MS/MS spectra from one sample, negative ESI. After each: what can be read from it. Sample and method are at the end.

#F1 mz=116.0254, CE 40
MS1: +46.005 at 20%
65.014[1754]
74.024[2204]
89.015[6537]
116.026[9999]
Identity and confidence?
Likely formula C6H3N3 ([M-H]-, ion C6H2N3-). It comes off at 10.0 min.
Chance of each structure for C6H3N3 [M-H]-: prop-1-ene-1,1,3-tricarbonitrile, N#CCC=C(C#N)C#N, p=0.11 | 1H-pyrrole-3,4-dicarbonitrile, N#Cc1c[nH]cc1C#N, p=0.04 | 1H-pyrrole-2,3-dicarbonitrile, N#Cc1cc[nH]c1C#N, p=0.03 | none of these, p=0.82

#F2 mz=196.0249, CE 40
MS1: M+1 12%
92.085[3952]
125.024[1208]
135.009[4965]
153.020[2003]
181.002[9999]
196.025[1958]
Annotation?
Likely formula C8H7NO5 ([M-H]-, ion C8H6NO5-). It comes off at 10.1 min.
Chance of each structure for C8H7NO5 [M-H]-: 5-Nitrovanillin, COc1cc(C=O)cc([N+](=O)[O-])c1O, p=0.27 | (4-hydroxy-3-methoxyphenyl)-nitromethanone, COc1cc(C(=O)[N+](=O)[O-])ccc1O, p=0.08 | (2-hydroxy-3-methoxyphenyl)-nitromethanone, COc1cccc(C(=O)[N+](=O)[O-])c1O, p=0.04 | none of these, p=0.61
Peaks: 125.024: C6H5O3- (loss of C2HNO2) | 153.020: C7H5O4- (loss of HNCO) | 196.025: C8H6NO5- (precursor)

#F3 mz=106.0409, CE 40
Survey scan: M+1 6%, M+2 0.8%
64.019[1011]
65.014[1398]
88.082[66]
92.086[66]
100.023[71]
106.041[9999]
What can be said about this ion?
Likely formula C5H5N3 ([M-H]-, ion C5H4N3-). It comes off at 10.1 min.
Chance of each structure for C5H5N3 [M-H]-: 2-(1-aminoethylidene)propanedinitrile, CC(N)=C(C#N)C#N, p=0.06 | CC(CC#N)=NC#N (in silico), p=0.05 | none of these, p=0.89
Peaks: 64.019: C4H2N- (loss of CH2N2) | 65.014: C3HN2- (loss of C2H3N) | 106.041: C5H4N3- (precursor)

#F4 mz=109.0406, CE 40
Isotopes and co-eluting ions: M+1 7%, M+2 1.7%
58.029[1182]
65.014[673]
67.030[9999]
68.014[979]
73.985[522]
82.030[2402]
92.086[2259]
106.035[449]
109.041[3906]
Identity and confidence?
Likely formula C5H6N2O ([M-H]-, ion C5H5N2O-). It comes off at 10.1 min.
Chance of each structure for C5H6N2O [M-H]-: N-[(Z)-2-cyanoethenyl]acetamide, CC(=O)NC=CC#N, p=0.43 | N-(1-cyanoethenyl)acetamide, C=C(C#N)NC(C)=O, p=0.08 | none of these, p=0.49
Peaks: 65.014: C3HN2- (loss of C2H4O) | 67.030: C3H3N2- (loss of C2H2O) | 68.014: C3H2NO- (loss of C2H3N) | 82.030: C4H4NO- (loss of HCN) | 109.041: C5H5N2O- (precursor)

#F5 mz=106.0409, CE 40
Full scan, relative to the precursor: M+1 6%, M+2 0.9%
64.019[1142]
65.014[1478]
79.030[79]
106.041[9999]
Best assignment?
Likely formula C5H5N3 ([M-H]-, ion C5H4N3-). It comes off at 10.2 min.
Chance of each structure for C5H5N3 [M-H]-: 2-(1-aminoethylidene)propanedinitrile, CC(N)=C(C#N)C#N, p=0.06 | CC(CC#N)=NC#N (in silico), p=0.05 | none of these, p=0.89
Peaks: 64.019: C4H2N- (loss of CH2N2) | 65.014: C3HN2- (loss of C2H3N) | 79.030: C4H3N2- (loss of HCN) | 106.041: C5H4N3- (precursor)

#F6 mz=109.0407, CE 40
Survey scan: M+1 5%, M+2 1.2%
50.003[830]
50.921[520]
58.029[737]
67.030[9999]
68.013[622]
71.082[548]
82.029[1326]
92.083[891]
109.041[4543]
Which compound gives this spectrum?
Likely formula C5H6N2O ([M-H]-, ion C5H5N2O-). It comes off at 10.3 min.
Chance of each structure for C5H6N2O [M-H]-: N-[(Z)-2-cyanoethenyl]acetamide, CC(=O)NC=CC#N, p=0.31 | N-(1-cyanoethenyl)acetamide, C=C(C#N)NC(C)=O, p=0.12 | 1-Acetylimidazole, CC(=O)n1ccnc1, p=0.04 | none of these, p=0.53
Peaks: 50.003: C3N- (loss of C2H5NO) | 67.030: C3H3N2- (loss of C2H2O) | 68.013: C3H2NO- (loss of C2H3N) | 82.029: C4H4NO- (loss of HCN) | 109.041: C5H5N2O- (precursor)

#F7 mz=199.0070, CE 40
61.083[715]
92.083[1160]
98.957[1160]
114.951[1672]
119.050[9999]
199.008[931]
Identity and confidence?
Likely formula C8H8O4S ([M-H]-, ion C8H7O4S-). It comes off at 10.3 min.
Chance of each structure for C8H8O4S [M-H]-: (3-ethenylphenyl)oxidanesulfonic acid, C=Cc1cccc(OS(=O)(=O)O)c1, p=0.22 | 4-vinylphenol sulfate, C=Cc1ccc(OS(=O)(=O)O)cc1, p=0.07 | none of these, p=0.71
Peaks: 119.050: C8H7O- (loss of SO3) | 199.008: C8H7O4S- (precursor)

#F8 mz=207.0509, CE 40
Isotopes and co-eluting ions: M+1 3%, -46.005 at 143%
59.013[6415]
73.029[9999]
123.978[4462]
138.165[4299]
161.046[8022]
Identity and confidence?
Ion formula C7H11O7-; adduct and structure open. It comes off at 10.4 min.
Peaks: 59.013: C2H3O2- | 73.029: C3H5O2- | 161.046: C6H9O5- (loss of CH2O2)

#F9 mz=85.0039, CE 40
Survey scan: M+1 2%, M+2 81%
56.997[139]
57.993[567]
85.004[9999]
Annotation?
Likely formula C2H2N2O2 ([M-H]-, ion C2HN2O2-). It comes off at 10.4 min.
Peaks: 57.993: CNO2- (loss of HCN) | 85.004: C2HN2O2- (precursor)

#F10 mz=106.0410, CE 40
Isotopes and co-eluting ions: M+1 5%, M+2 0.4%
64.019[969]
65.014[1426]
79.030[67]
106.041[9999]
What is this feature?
Likely formula C5H5N3 ([M-H]-, ion C5H4N3-). It comes off at 10.4 min.
Chance of each structure for C5H5N3 [M-H]-: 2-(1-aminoethylidene)propanedinitrile, CC(N)=C(C#N)C#N, p=0.06 | CC(CC#N)=NC#N (in silico), p=0.05 | none of these, p=0.89
Peaks: 64.019: C4H2N- (loss of CH2N2) | 65.014: C3HN2- (loss of C2H3N) | 79.030: C4H3N2- (loss of HCN) | 106.041: C5H4N3- (precursor)

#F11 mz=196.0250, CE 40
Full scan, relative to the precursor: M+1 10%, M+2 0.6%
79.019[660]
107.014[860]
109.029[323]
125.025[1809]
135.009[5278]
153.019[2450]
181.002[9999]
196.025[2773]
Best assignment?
Likely formula C8H7NO5 ([M-H]-, ion C8H6NO5-). It comes off at 10.4 min.
Chance of each structure for C8H7NO5 [M-H]-: 5-Nitrovanillin, COc1cc(C=O)cc([N+](=O)[O-])c1O, p=0.57 | none of these, p=0.43
Peaks: 79.019: C5H3O- | 125.025: C6H5O3- (loss of C2HNO2) | 153.019: C7H5O4- (loss of HNCO) | 196.025: C8H6NO5- (precursor)

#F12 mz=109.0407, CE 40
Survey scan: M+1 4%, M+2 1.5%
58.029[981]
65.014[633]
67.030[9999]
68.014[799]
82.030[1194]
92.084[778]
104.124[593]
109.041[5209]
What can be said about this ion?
Likely formula C5H6N2O ([M-H]-, ion C5H5N2O-). It comes off at 10.4 min.
Chance of each structure for C5H6N2O [M-H]-: N-[(Z)-2-cyanoethenyl]acetamide, CC(=O)NC=CC#N, p=0.43 | N-(1-cyanoethenyl)acetamide, C=C(C#N)NC(C)=O, p=0.08 | none of these, p=0.49
Peaks: 65.014: C3HN2- (loss of C2H4O) | 67.030: C3H3N2- (loss of C2H2O) | 68.014: C3H2NO- (loss of C2H3N) | 82.030: C4H4NO- (loss of HCN) | 109.041: C5H5N2O- (precursor)

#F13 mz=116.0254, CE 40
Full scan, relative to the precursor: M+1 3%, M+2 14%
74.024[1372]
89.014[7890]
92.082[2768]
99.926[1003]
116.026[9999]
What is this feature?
Likely formula C6H3N3 ([M-H]-, ion C6H2N3-). It comes off at 10.6 min.
Chance of each structure for C6H3N3 [M-H]-: prop-1-ene-1,1,3-tricarbonitrile, N#CCC=C(C#N)C#N, p=0.10 | 1H-pyrrole-3,4-dicarbonitrile, N#Cc1c[nH]cc1C#N, p=0.04 | 1H-pyrrole-2,3-dicarbonitrile, N#Cc1cc[nH]c1C#N, p=0.03 | none of these, p=0.83

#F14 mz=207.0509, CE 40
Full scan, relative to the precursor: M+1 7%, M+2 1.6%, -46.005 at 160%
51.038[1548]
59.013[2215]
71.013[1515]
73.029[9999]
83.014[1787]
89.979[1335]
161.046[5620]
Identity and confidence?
Ion formula C7H11O7-; adduct and structure open. It comes off at 10.6 min.
Peaks: 59.013: C2H3O2- | 71.013: C3H3O2- | 73.029: C3H5O2- | 83.014: C4H3O2- | 161.046: C6H9O5- (loss of CH2O2)

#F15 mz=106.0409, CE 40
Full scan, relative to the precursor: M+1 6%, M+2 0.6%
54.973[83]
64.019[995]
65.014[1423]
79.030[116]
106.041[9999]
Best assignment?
Likely formula C5H5N3 ([M-H]-, ion C5H4N3-). It comes off at 10.6 min.
Chance of each structure for C5H5N3 [M-H]-: 2-(1-aminoethylidene)propanedinitrile, CC(N)=C(C#N)C#N, p=0.06 | CC(CC#N)=NC#N (in silico), p=0.05 | none of these, p=0.89
Peaks: 64.019: C4H2N- (loss of CH2N2) | 65.014: C3HN2- (loss of C2H3N) | 79.030: C4H3N2- (loss of HCN) | 106.041: C5H4N3- (precursor)

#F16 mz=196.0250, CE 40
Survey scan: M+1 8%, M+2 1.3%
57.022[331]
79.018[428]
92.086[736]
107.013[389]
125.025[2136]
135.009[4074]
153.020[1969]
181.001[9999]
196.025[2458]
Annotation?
Likely formula C8H7NO5 ([M-H]-, ion C8H6NO5-). It comes off at 10.6 min.
Chance of each structure for C8H7NO5 [M-H]-: 5-Nitrovanillin, COc1cc(C=O)cc([N+](=O)[O-])c1O, p=0.57 | none of these, p=0.43
Peaks: 79.018: C5H3O- | 125.025: C6H5O3- (loss of C2HNO2) | 153.020: C7H5O4- (loss of HNCO) | 196.025: C8H6NO5- (precursor)

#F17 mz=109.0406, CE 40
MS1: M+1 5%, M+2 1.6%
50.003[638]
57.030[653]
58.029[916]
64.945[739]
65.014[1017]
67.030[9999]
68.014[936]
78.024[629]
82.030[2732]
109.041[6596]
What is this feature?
Likely formula C5H6N2O ([M-H]-, ion C5H5N2O-). It comes off at 10.6 min.
Chance of each structure for C5H6N2O [M-H]-: N-[(Z)-2-cyanoethenyl]acetamide, CC(=O)NC=CC#N, p=0.30 | N-(1-cyanoethenyl)acetamide, C=C(C#N)NC(C)=O, p=0.12 | 1-Acetylimidazole, CC(=O)n1ccnc1, p=0.04 | none of these, p=0.54
Peaks: 50.003: C3N- (loss of C2H5NO) | 65.014: C3HN2- (loss of C2H4O) | 67.030: C3H3N2- (loss of C2H2O) | 68.014: C3H2NO- (loss of C2H3N) | 82.030: C4H4NO- (loss of HCN) | 109.041: C5H5N2O- (precursor)

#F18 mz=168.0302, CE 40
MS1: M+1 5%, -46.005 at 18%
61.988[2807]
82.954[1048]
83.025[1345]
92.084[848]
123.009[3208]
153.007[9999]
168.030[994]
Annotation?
Ion formula C7H6NO4-; adduct and structure open. It comes off at 10.7 min.

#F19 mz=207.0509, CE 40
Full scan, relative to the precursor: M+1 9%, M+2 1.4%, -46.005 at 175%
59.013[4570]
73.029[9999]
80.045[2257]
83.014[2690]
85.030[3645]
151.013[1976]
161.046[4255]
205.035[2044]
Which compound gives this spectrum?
Ion formula C7H11O7-; adduct and structure open. It comes off at 10.8 min.
Peaks: 59.013: C2H3O2- | 73.029: C3H5O2- | 83.014: C4H3O2- | 85.030: C4H5O2- | 161.046: C6H9O5- (loss of CH2O2)

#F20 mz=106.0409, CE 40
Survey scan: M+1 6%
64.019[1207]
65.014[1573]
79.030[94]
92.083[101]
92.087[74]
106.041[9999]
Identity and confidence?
Likely formula C5H5N3 ([M-H]-, ion C5H4N3-). It comes off at 10.8 min.
Chance of each structure for C5H5N3 [M-H]-: 2-(1-aminoethylidene)propanedinitrile, CC(N)=C(C#N)C#N, p=0.06 | CC(CC#N)=NC#N (in silico), p=0.05 | none of these, p=0.89
Peaks: 64.019: C4H2N- (loss of CH2N2) | 65.014: C3HN2- (loss of C2H3N) | 79.030: C4H3N2- (loss of HCN) | 106.041: C5H4N3- (precursor)

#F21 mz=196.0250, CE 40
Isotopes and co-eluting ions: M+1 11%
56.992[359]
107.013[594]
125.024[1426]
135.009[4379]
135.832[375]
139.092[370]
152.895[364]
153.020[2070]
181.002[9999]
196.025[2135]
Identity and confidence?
Likely formula C8H7NO5 ([M-H]-, ion C8H6NO5-). It comes off at 10.8 min.
Chance of each structure for C8H7NO5 [M-H]-: 5-Nitrovanillin, COc1cc(C=O)cc([N+](=O)[O-])c1O, p=0.57 | none of these, p=0.43
Peaks: 125.024: C6H5O3- (loss of C2HNO2) | 153.020: C7H5O4- (loss of HNCO) | 196.025: C8H6NO5- (precursor)

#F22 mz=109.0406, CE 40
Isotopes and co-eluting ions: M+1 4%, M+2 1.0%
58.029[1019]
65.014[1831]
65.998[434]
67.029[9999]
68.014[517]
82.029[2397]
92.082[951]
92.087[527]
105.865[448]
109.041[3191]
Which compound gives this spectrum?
Likely formula C5H6N2O ([M-H]-, ion C5H5N2O-). It comes off at 10.8 min.
Chance of each structure for C5H6N2O [M-H]-: N-[(Z)-2-cyanoethenyl]acetamide, CC(=O)NC=CC#N, p=0.43 | N-(1-cyanoethenyl)acetamide, C=C(C#N)NC(C)=O, p=0.08 | none of these, p=0.49
Peaks: 65.014: C3HN2- (loss of C2H4O) | 65.998: C3NO- (loss of C2H5N) | 67.029: C3H3N2- (loss of C2H2O) | 68.014: C3H2NO- (loss of C2H3N) | 82.029: C4H4NO- (loss of HCN) | 109.041: C5H5N2O- (precursor)

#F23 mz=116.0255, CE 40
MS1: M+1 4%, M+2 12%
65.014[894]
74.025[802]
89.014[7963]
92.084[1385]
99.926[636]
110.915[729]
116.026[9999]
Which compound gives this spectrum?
Likely formula C6H3N3 ([M-H]-, ion C6H2N3-). It comes off at 10.9 min.
Chance of each structure for C6H3N3 [M-H]-: prop-1-ene-1,1,3-tricarbonitrile, N#CCC=C(C#N)C#N, p=0.10 | 1H-pyrrole-3,4-dicarbonitrile, N#Cc1c[nH]cc1C#N, p=0.04 | 1H-pyrrole-2,3-dicarbonitrile, N#Cc1cc[nH]c1C#N, p=0.03 | none of these, p=0.83

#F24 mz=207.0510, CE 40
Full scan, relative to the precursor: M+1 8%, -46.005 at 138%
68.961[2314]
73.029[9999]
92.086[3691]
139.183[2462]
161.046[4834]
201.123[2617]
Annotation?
Ion formula C7H11O7-; adduct and structure open. It comes off at 10.9 min.
Peaks: 73.029: C3H5O2- | 161.046: C6H9O5- (loss of CH2O2)

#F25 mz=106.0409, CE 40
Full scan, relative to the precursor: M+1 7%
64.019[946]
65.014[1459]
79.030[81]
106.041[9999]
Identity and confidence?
Likely formula C5H5N3 ([M-H]-, ion C5H4N3-). It comes off at 10.9 min.
Chance of each structure for C5H5N3 [M-H]-: 2-(1-aminoethylidene)propanedinitrile, CC(N)=C(C#N)C#N, p=0.06 | CC(CC#N)=NC#N (in silico), p=0.05 | none of these, p=0.89
Peaks: 64.019: C4H2N- (loss of CH2N2) | 65.014: C3HN2- (loss of C2H3N) | 79.030: C4H3N2- (loss of HCN) | 106.041: C5H4N3- (precursor)

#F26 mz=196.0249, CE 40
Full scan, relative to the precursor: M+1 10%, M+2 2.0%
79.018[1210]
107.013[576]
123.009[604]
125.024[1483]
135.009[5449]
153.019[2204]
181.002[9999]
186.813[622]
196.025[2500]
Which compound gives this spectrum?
Likely formula C8H7NO5 ([M-H]-, ion C8H6NO5-). It comes off at 11.0 min.
Chance of each structure for C8H7NO5 [M-H]-: 5-Nitrovanillin, COc1cc(C=O)cc([N+](=O)[O-])c1O, p=0.57 | none of these, p=0.43
Peaks: 79.018: C5H3O- | 125.024: C6H5O3- (loss of C2HNO2) | 153.019: C7H5O4- (loss of HNCO) | 196.025: C8H6NO5- (precursor)

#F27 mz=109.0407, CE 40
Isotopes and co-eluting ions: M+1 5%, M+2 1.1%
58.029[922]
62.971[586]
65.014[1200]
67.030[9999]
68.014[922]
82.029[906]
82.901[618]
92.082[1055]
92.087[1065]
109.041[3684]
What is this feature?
Likely formula C5H6N2O ([M-H]-, ion C5H5N2O-). It comes off at 11.0 min.
Chance of each structure for C5H6N2O [M-H]-: N-[(Z)-2-cyanoethenyl]acetamide, CC(=O)NC=CC#N, p=0.43 | N-(1-cyanoethenyl)acetamide, C=C(C#N)NC(C)=O, p=0.08 | none of these, p=0.49
Peaks: 65.014: C3HN2- (loss of C2H4O) | 67.030: C3H3N2- (loss of C2H2O) | 68.014: C3H2NO- (loss of C2H3N) | 82.029: C4H4NO- (loss of HCN) | 109.041: C5H5N2O- (precursor)

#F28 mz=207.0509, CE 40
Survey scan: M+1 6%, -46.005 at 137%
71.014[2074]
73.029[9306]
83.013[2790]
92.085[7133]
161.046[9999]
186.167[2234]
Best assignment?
Ion formula C7H11O7-; adduct and structure open. It comes off at 11.1 min.
Peaks: 71.014: C3H3O2- | 73.029: C3H5O2- | 83.013: C4H3O2- | 161.046: C6H9O5- (loss of CH2O2)

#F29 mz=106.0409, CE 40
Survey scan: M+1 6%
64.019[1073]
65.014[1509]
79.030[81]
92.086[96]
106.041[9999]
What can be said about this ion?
Likely formula C5H5N3 ([M-H]-, ion C5H4N3-). It comes off at 11.1 min.
Chance of each structure for C5H5N3 [M-H]-: 2-(1-aminoethylidene)propanedinitrile, CC(N)=C(C#N)C#N, p=0.06 | CC(CC#N)=NC#N (in silico), p=0.05 | none of these, p=0.89
Peaks: 64.019: C4H2N- (loss of CH2N2) | 65.014: C3HN2- (loss of C2H3N) | 79.030: C4H3N2- (loss of HCN) | 106.041: C5H4N3- (precursor)

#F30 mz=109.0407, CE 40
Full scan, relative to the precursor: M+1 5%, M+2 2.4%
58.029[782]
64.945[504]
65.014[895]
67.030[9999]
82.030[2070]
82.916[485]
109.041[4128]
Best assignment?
Likely formula C5H6N2O ([M-H]-, ion C5H5N2O-). It comes off at 11.2 min.
Chance of each structure for C5H6N2O [M-H]-: N-[(Z)-2-cyanoethenyl]acetamide, CC(=O)NC=CC#N, p=0.31 | N-(1-cyanoethenyl)acetamide, C=C(C#N)NC(C)=O, p=0.12 | 1-Acetylimidazole, CC(=O)n1ccnc1, p=0.04 | none of these, p=0.53
Peaks: 65.014: C3HN2- (loss of C2H4O) | 67.030: C3H3N2- (loss of C2H2O) | 82.030: C4H4NO- (loss of HCN) | 109.041: C5H5N2O- (precursor)

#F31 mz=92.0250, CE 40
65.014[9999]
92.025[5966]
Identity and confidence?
Likely formula C4H3N3 ([M-H]-, ion C4H2N3-). It comes off at 11.2 min.
Peaks: 65.014: C3HN2- (loss of HCN) | 92.025: C4H2N3- (precursor)

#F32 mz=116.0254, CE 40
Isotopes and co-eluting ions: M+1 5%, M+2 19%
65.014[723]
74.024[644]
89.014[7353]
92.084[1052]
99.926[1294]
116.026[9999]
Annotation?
Likely formula C6H3N3 ([M-H]-, ion C6H2N3-). It comes off at 11.3 min.
Chance of each structure for C6H3N3 [M-H]-: prop-1-ene-1,1,3-tricarbonitrile, N#CCC=C(C#N)C#N, p=0.10 | 1H-pyrrole-3,4-dicarbonitrile, N#Cc1c[nH]cc1C#N, p=0.04 | 1H-pyrrole-2,3-dicarbonitrile, N#Cc1cc[nH]c1C#N, p=0.03 | none of these, p=0.83

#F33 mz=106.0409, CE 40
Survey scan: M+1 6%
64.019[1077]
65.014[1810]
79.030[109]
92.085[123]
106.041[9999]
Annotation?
Likely formula C5H5N3 ([M-H]-, ion C5H4N3-). It comes off at 11.3 min.
Chance of each structure for C5H5N3 [M-H]-: 2-(1-aminoethylidene)propanedinitrile, CC(N)=C(C#N)C#N, p=0.06 | CC(CC#N)=NC#N (in silico), p=0.05 | none of these, p=0.89
Peaks: 64.019: C4H2N- (loss of CH2N2) | 65.014: C3HN2- (loss of C2H3N) | 79.030: C4H3N2- (loss of HCN) | 106.041: C5H4N3- (precursor)

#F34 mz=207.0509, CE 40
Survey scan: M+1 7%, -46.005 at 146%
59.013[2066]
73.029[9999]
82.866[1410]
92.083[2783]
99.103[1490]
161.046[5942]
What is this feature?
Ion formula C7H11O7-; adduct and structure open. It comes off at 11.3 min.
Peaks: 59.013: C2H3O2- | 73.029: C3H5O2- | 161.046: C6H9O5- (loss of CH2O2)

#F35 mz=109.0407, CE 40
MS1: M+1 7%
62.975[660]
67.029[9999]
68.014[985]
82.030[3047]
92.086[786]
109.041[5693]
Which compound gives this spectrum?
Likely formula C5H6N2O ([M-H]-, ion C5H5N2O-). It comes off at 11.3 min.
Chance of each structure for C5H6N2O [M-H]-: N-[(Z)-2-cyanoethenyl]acetamide, CC(=O)NC=CC#N, p=0.43 | N-(1-cyanoethenyl)acetamide, C=C(C#N)NC(C)=O, p=0.08 | none of these, p=0.49
Peaks: 67.029: C3H3N2- (loss of C2H2O) | 68.014: C3H2NO- (loss of C2H3N) | 82.030: C4H4NO- (loss of HCN) | 109.041: C5H5N2O- (precursor)

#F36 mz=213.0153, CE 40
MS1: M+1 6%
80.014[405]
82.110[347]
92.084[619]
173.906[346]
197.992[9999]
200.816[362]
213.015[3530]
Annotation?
Likely formula C7H6N2O6 ([M-H]-, ion C7H5N2O6-). It comes off at 11.4 min.
Peaks: 80.014: C4H2NO- | 213.015: C7H5N2O6- (precursor)

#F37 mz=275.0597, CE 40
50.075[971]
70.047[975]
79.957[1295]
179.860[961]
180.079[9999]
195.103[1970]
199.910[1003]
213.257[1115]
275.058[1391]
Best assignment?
Likely formula C11H16O6S ([M-H]-, ion C11H15O6S-). Class: Organic sulfuric acids and derivatives. It comes off at 11.4 min.
Peaks: 180.079: C10H12O3-• | 195.103: C11H15O3- (loss of SO3) | 275.058: C11H15O6S- (precursor)

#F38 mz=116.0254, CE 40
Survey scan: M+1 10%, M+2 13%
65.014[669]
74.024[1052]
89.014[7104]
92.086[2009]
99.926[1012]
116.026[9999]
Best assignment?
Likely formula C6H3N3 ([M-H]-, ion C6H2N3-). It comes off at 11.5 min.
Chance of each structure for C6H3N3 [M-H]-: prop-1-ene-1,1,3-tricarbonitrile, N#CCC=C(C#N)C#N, p=0.10 | 1H-pyrrole-3,4-dicarbonitrile, N#Cc1c[nH]cc1C#N, p=0.04 | 1H-pyrrole-2,3-dicarbonitrile, N#Cc1cc[nH]c1C#N, p=0.03 | none of these, p=0.83

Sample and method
Source: Canis lupus familiaris
Mass spectrometer: Thermo Q Exactive Orbitrap
Study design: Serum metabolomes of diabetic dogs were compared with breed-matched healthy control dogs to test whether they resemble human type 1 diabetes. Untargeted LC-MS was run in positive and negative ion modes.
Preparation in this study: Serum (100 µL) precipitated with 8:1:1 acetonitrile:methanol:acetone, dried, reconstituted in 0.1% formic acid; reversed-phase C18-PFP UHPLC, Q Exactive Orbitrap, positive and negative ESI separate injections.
Material: serum
Run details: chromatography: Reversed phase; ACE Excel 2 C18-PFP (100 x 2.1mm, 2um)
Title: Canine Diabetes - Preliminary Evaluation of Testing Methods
